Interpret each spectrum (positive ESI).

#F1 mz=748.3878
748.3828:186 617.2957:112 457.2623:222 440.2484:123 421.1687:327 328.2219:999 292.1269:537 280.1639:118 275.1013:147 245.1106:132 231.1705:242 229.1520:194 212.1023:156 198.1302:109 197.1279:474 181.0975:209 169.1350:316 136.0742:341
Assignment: C35H54N7O11+; most likely C35H53N7O11 as [M+H]+. No structure assigned. Likely class: Carboxylic acids and derivatives. Eluted at 230 s.
Chance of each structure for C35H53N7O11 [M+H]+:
  CC(C)CC(NC(=O)C(NC(=O)C1CCCN1C(=O)C(CCC(=O)O)NC(=O)C(CCC(N)=O)NC(=O)C(N)Cc1ccc(O)cc1)C(C)C)C(=O)O (0.51)
  other (0.49)

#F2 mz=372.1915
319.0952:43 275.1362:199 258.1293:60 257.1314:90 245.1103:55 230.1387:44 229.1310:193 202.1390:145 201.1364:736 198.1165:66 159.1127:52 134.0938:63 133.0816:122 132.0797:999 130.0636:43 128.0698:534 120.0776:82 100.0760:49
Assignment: C20H26N3O4+; most likely C20H25N3O4 as [M+H]+. No structure assigned. Likely class: Carboxylic acids and derivatives. Eluted at 225 s.

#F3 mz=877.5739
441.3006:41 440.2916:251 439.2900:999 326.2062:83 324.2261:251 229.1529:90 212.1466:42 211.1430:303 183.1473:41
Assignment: Composition C44H77N8O10+; not identified further. Eluted at 236 s.

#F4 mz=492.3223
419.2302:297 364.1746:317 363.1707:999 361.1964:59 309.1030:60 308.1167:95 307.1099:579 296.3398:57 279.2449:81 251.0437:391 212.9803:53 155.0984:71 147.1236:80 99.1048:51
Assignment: Composition C28H47NO4P+; not identified further. Another ion of the same compound would help confirm this. Eluted at 406 s.

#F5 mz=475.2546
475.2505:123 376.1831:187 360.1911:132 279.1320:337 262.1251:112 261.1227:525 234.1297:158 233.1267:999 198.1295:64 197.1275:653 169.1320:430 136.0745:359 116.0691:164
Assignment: C24H35N4O6+; most likely C24H34N4O6 as [M+H]+. No structure assigned. Likely class: Polypeptides. Eluted at 189 s.
Chance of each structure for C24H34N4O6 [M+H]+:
  CC(C)C(N)C(=O)N1CCCC1C(=O)NC(Cc1ccc(O)cc1)C(=O)N1CCCC1C(=O)O (in silico) (0.23)
  other (0.77)

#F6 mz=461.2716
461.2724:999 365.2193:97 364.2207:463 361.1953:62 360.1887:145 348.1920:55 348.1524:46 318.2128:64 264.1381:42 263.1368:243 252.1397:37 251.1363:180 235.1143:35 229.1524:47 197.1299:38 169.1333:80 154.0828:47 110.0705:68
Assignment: C22H38N4NaO5+; most likely C22H38N4O5 as [M+Na]+. No structure assigned. Another ion of the same compound would help confirm this. Eluted at 236 s.

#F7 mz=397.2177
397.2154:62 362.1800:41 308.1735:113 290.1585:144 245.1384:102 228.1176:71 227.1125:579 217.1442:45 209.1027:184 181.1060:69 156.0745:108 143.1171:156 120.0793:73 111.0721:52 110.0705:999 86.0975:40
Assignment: C17H29N6O5+; most likely C17H28N6O5 as [M+H]+. No structure assigned. Eluted at 31 s.
Chance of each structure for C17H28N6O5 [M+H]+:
  CC(C)CC(NC(=O)CN)C(=O)NC(Cc1cnc[nH]1)C(=O)NC(C)C(=O)O (in silico) (0.12)
  CCC(C)C(NC(=O)CN)C(=O)NC(Cc1cnc[nH]1)C(=O)NC(C)C(=O)O (in silico) (0.10)
  other (0.78)

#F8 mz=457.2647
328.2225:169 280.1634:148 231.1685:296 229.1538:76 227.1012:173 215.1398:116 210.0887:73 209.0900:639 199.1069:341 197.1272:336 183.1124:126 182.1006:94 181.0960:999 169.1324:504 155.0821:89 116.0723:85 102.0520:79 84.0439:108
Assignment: C21H37N4O7+; most likely C21H36N4O7 as [M+H]+. No structure assigned. Eluted at 190 s.
Chance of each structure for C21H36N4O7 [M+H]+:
  CC(C)CC(NC(=O)C(NC(=O)C1CCCN1C(=O)C(N)CCC(=O)O)C(C)C)C(=O)O (in silico) (0.07)
  CCC(C)C(NC(=O)C(NC(=O)C1CCCN1C(=O)C(N)CCC(=O)O)C(C)C)C(=O)O (in silico) (0.04)
  other (0.89)

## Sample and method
Sample origin: Staphylococcus aureus
Instrument: impact
Strain: LAC
Time: 3.0 h
Medium: RPMI + 10% LB
Method: positive polarity, MS2
Data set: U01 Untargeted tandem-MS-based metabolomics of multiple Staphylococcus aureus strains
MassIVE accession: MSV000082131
